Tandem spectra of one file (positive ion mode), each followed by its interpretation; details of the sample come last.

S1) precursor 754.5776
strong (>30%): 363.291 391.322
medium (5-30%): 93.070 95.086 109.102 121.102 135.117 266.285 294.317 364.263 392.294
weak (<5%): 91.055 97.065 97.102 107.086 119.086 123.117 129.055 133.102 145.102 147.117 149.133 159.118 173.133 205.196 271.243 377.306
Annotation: Composition C43H81NO7P+; not identified further. Likely class: Glycerophospholipids. Confidence 1.00. Retention time: 22.7 min.
Fragment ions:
  93.070 C7H9+
  95.086 C7H11+
  107.086 C8H11+
  109.102 C8H13+
  121.102 C9H13+
  129.055 C6H9O3+
  135.117 C10H15+
  266.285 C18H36N+
  294.317 C20H40N+
  363.291 C23H39O3+
  364.263 C18H39NO4P+
  391.322 C25H43O3+
  392.294 C20H43NO4P+

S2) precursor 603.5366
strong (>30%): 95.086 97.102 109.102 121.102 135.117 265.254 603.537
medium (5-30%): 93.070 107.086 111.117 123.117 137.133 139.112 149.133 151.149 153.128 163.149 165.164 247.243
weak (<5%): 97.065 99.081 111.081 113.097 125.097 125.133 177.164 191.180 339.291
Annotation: Composition C39H71O4+; not identified further. Likely class: Glycerolipids. Confidence 1.00. Retention time: 23.5 min.
Fragment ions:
  93.070 C7H9+
  95.086 C7H11+
  97.065 C6H9O+
  97.102 C7H13+
  99.081 C6H11O+
  107.086 C8H11+
  109.102 C8H13+
  111.081 C7H11O+
  111.117 C8H15+
  113.097 C7H13O+
  121.102 C9H13+
  123.117 C9H15+
  125.097 C8H13O+
  125.133 C9H17+
  135.117 C10H15+
  137.133 C10H17+
  139.112 C9H15O+
  149.133 C11H17+
  151.149 C11H19+
  153.128 C10H17O+
  163.149 C12H19+
  165.164 C12H21+
  177.164 C13H21+
  191.180 C14H23+
  247.243 C18H31+
  265.254 C18H33O+
  603.537 C39H71O4+ precursor

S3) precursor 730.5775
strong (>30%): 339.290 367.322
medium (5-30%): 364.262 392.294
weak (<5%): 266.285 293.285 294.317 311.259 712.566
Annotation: Composition C41H81NO7P+; not identified further. Likely class: Glycerophospholipids. Confidence 0.99. Retention time: 23.3 min.
Fragment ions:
  266.285 C18H36N+
  339.290 C21H39O3+
  364.262 C18H39NO4P+
  367.322 C23H43O3+
  392.294 C20H43NO4P+

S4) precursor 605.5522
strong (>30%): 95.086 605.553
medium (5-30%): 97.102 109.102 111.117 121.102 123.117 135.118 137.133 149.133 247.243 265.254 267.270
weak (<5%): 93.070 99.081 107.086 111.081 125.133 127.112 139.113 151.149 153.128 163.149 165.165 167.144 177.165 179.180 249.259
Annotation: Composition C39H73O4+; not identified further. Likely class: Glycerolipids. Confidence 0.96. Retention time: 22.5 min.
Fragment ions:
  93.070 C7H9+
  95.086 C7H11+
  97.102 C7H13+
  107.086 C8H11+
  109.102 C8H13+
  111.117 C8H15+
  121.102 C9H13+
  123.117 C9H15+
  125.133 C9H17+
  135.118 C10H15+
  137.133 C10H17+
  149.133 C11H17+
  151.149 C11H19+
  153.128 C10H17O+
  163.149 C12H19+
  165.165 C12H21+
  247.243 C18H31+
  249.259 C18H33+
  265.254 C18H33O+
  267.270 C18H35O+
  605.553 C39H73O4+ precursor

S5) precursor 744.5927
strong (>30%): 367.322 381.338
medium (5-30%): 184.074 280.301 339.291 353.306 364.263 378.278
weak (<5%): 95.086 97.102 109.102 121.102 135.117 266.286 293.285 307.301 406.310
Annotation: Likely formula C42H82NO7P ([M+H]+, ion C42H83NO7P+). Likely class: Glycerophospholipids. Confidence 1.00. Retention time: 23.6 min.
Fragment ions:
  95.086 C7H11+
  97.102 C7H13+
  184.074 C5H15NO4P+
  266.286 C18H36N+
  280.301 C19H38N+
  339.291 C21H39O3+
  353.306 C22H41O3+
  364.263 C18H39NO4P+
  367.322 C23H43O3+
  378.278 C19H41NO4P+
  381.338 C24H45O3+

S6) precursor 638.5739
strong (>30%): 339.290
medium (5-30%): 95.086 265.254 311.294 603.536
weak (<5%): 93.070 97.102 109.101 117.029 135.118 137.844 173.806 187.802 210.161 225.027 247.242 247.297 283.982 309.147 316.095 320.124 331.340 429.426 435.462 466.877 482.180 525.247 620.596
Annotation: Fragments are those of a diacylglycerol. Mass fits DG 18:1_18:1, C39H72O5, as [M+NH4]+. Chain lengths come from the fragments; sn-positions and double-bond positions are open. Retention time: 23.5 min.
Fragment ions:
  95.086 C7H11+
  97.102 C7H13+
  109.101 C8H13+
  265.254 C18H33O+
  339.290 C21H39O3+
  603.536 C39H71O4+ (H2O + NH3 lost)

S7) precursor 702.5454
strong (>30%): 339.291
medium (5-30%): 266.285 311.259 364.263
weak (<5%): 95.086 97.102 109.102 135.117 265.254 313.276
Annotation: Likely formula C39H76NO7P ([M+H]+, ion C39H77NO7P+). Likely class: Glycerophospholipids. Confidence 0.99. Retention time: 21.9 min.
Fragment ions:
  266.285 C18H36N+
  311.259 C19H35O3+
  339.291 C21H39O3+
  364.263 C18H39NO4P+

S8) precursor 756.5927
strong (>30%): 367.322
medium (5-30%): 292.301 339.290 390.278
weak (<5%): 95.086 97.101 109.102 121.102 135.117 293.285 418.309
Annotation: Composition C43H83NO7P+; not identified further. Likely class: Glycerophospholipids. Confidence 0.99. Retention time: 23.1 min.
Fragment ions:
  292.301 C20H38N+
  339.290 C21H39O3+
  367.322 C23H43O3+
  390.278 C20H41NO4P+

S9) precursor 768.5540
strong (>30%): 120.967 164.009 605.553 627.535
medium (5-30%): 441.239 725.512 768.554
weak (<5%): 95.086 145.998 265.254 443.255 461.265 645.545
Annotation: Lipid PE 36:1 (C41H80NO8P, [M+Na]+); chains and positions are not fixed. Confidence 0.97. Retention time: 22.4 min.
Fragment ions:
  145.998 C2H6NNaO3P+
  164.009 C2H8NNaO4P+
  441.239 C21H39NaO6P+
  605.553 C39H73O4+
  627.535 C39H72NaO4+
  725.512 C39H75NaO8P+ (C2H5N lost)
  768.554 C41H80NNaO8P+ precursor

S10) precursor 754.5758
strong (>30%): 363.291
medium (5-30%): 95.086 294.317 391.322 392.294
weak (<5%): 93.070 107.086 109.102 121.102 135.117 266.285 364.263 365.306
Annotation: Composition C43H81NO7P+; not identified further. Likely class: Glycerophospholipids. Confidence 1.00. Retention time: 22.6 min.
Fragment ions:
  95.086 C7H11+
  294.317 C20H40N+
  363.291 C23H39O3+
  364.263 C18H39NO4P+
  391.322 C25H43O3+
  392.294 C20H43NO4P+

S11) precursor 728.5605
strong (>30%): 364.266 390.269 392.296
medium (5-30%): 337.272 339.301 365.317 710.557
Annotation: Composition C41H79NO7P+; not identified further. Likely class: Glycerophospholipids. Confidence 0.92. Retention time: 22.2 min.
Fragment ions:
  392.296 C27H38NO+

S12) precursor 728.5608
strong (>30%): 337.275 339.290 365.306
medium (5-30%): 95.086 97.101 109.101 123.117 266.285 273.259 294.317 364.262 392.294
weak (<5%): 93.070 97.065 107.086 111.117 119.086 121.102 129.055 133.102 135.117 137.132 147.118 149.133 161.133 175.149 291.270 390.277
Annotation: Likely formula C41H78NO7P ([M+H]+, ion C41H79NO7P+). Likely class: Glycerophospholipids. Confidence 1.00. Retention time: 22.3 min.
Fragment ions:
  95.086 C7H11+
  97.101 C7H13+
  109.101 C8H13+
  121.102 C9H13+
  123.117 C9H15+
  129.055 C6H9O3+
  161.133 C12H17+
  266.285 C18H36N+
  273.259 C20H33+
  294.317 C20H40N+
  337.275 C21H37O3+
  339.290 C21H39O3+
  364.262 C18H39NO4P+
  365.306 C23H41O3+
  392.294 C20H43NO4P+

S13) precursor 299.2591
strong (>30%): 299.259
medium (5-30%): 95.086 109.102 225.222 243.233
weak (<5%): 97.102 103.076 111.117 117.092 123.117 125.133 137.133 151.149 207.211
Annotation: Composition C18H35O3+; not identified further. Likely class: Glycerolipids. Confidence 0.99. Retention time: 22.9 min.
Fragment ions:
  95.086 C7H11+
  97.102 C7H13+
  103.076 C5H11O2+
  109.102 C8H13+
  111.117 C8H15+
  117.092 C6H13O2+
  123.117 C9H15+
  125.133 C9H17+
  137.133 C10H17+
  151.149 C11H19+
  207.211 C15H27+ (C3H8O3 lost)
  225.222 C15H29O+ (C3H6O2 lost)
  243.233 C15H31O2+ (C3H4O lost)
  299.259 C18H35O3+ precursor

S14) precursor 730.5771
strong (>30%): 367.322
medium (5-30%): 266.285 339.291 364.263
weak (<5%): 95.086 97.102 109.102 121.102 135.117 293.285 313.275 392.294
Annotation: Composition C41H81NO7P+; not identified further. Likely class: Glycerophospholipids. Confidence 0.99. Retention time: 23.0 min.
Fragment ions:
  266.285 C18H36N+
  339.291 C21H39O3+
  364.263 C18H39NO4P+
  367.322 C23H43O3+

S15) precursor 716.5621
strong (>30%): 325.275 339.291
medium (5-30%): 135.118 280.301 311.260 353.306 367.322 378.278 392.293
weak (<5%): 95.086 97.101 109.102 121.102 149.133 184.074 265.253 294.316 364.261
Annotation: Likely formula C40H78NO7P ([M+H]+, ion C40H79NO7P+). Likely class: Glycerophospholipids. Confidence 0.97. Retention time: 22.7 min.
Fragment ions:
  95.086 C7H11+
  121.102 C9H13+
  135.118 C10H15+
  280.301 C19H38N+
  294.316 C20H40N+
  311.260 C19H35O3+
  325.275 C20H37O3+
  339.291 C21H39O3+
  353.306 C22H41O3+
  367.322 C23H43O3+
  378.278 C19H41NO4P+
  392.293 C20H43NO4P+

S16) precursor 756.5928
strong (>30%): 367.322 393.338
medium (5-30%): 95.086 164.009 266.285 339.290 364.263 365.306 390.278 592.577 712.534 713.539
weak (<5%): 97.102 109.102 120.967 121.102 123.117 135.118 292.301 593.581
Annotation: Composition C43H83NO7P+; not identified further. Likely class: Glycerophospholipids. Confidence 0.98. Retention time: 23.3 min.
Fragment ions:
  95.086 C7H11+
  266.285 C18H36N+
  339.290 C21H39O3+
  364.263 C18H39NO4P+
  365.306 C23H41O3+
  367.322 C23H43O3+
  390.278 C20H41NO4P+
  393.338 C25H45O3+

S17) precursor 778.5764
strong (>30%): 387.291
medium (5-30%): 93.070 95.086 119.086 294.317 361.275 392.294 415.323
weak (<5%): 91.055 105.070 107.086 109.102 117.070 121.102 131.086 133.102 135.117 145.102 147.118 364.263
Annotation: Composition C45H81NO7P+; not identified further. Likely class: Glycerophospholipids. Confidence 1.00. Retention time: 22.0 min.
Fragment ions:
  91.055 C7H7+
  93.070 C7H9+
  95.086 C7H11+
  105.070 C8H9+
  107.086 C8H11+
  119.086 C9H11+
  121.102 C9H13+
  133.102 C10H13+
  294.317 C20H40N+
  361.275 C23H37O3+
  387.291 C25H39O3+
  392.294 C20H43NO4P+
  415.323 C27H43O3+

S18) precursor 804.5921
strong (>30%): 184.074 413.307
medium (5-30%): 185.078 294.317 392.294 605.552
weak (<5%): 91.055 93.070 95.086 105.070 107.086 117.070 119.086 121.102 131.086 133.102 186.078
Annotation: Composition C47H83NO7P+; not identified further. Likely class: Glycerophospholipids. Confidence 0.98. Retention time: 22.5 min.
Fragment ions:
  93.070 C7H9+
  184.074 C5H15NO4P+
  294.317 C20H40N+
  392.294 C20H43NO4P+
  413.307 C27H41O3+
  605.552 C39H73O4+

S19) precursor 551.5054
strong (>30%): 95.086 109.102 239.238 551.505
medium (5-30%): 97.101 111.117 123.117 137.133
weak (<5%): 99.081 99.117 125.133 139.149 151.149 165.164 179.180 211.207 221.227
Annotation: Composition C35H67O4+; not identified further. Likely class: Glycerolipids. Confidence 1.00. Retention time: 23.3 min.
Fragment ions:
  95.086 C7H11+
  97.101 C7H13+
  109.102 C8H13+
  111.117 C8H15+
  123.117 C9H15+
  125.133 C9H17+
  137.133 C10H17+
  151.149 C11H19+
  165.164 C12H21+
  221.227 C16H29+
  239.238 C16H31O+
  551.505 C35H67O4+ precursor

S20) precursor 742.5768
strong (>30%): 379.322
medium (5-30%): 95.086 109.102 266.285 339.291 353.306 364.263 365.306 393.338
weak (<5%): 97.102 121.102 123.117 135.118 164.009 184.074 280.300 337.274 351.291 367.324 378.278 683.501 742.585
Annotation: Likely formula C42H80NO7P ([M+H]+, ion C42H81NO7P+). Likely class: Glycerophospholipids. Confidence 0.96. Retention time: 22.8 min.
Fragment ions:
  95.086 C7H11+
  109.102 C8H13+
  266.285 C18H36N+
  339.291 C21H39O3+
  353.306 C22H41O3+
  364.263 C18H39NO4P+
  365.306 C23H41O3+
  379.322 C24H43O3+
  393.338 C25H45O3+
  742.585 C42H81NO7P+ precursor

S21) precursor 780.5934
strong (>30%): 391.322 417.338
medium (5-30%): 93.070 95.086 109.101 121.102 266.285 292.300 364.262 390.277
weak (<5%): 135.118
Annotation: Composition C45H83NO7P+; not identified further. Likely class: Glycerophospholipids. Confidence 0.98. Retention time: 22.6 min.
Fragment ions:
  93.070 C7H9+
  95.086 C7H11+
  109.101 C8H13+
  121.102 C9H13+
  135.118 C10H15+
  266.285 C18H36N+
  292.300 C20H38N+
  364.262 C18H39NO4P+
  390.277 C20H41NO4P+
  391.322 C25H43O3+
  417.338 C27H45O3+

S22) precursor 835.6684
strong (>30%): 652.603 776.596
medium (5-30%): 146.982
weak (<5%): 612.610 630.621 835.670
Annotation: Lipid SM 42:2;O2 (C47H93N2O6P, [M+Na]+); chains and positions are not fixed. Confidence 0.95. Retention time: 23.5 min.
Fragment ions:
  146.982 C2H5NaO4P+
  652.603 C42H79NNaO2+
  776.596 C44H84NNaO6P+ (C3H9N lost)
  835.670 C47H93N2NaO6P+ precursor

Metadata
Source: Homo sapiens
Acquired on: LTQ Orbitrap Velos
Treatment: viral protein orf7b plasmid
Material: cells
Time: 48 h
Strain: HEK293T
Data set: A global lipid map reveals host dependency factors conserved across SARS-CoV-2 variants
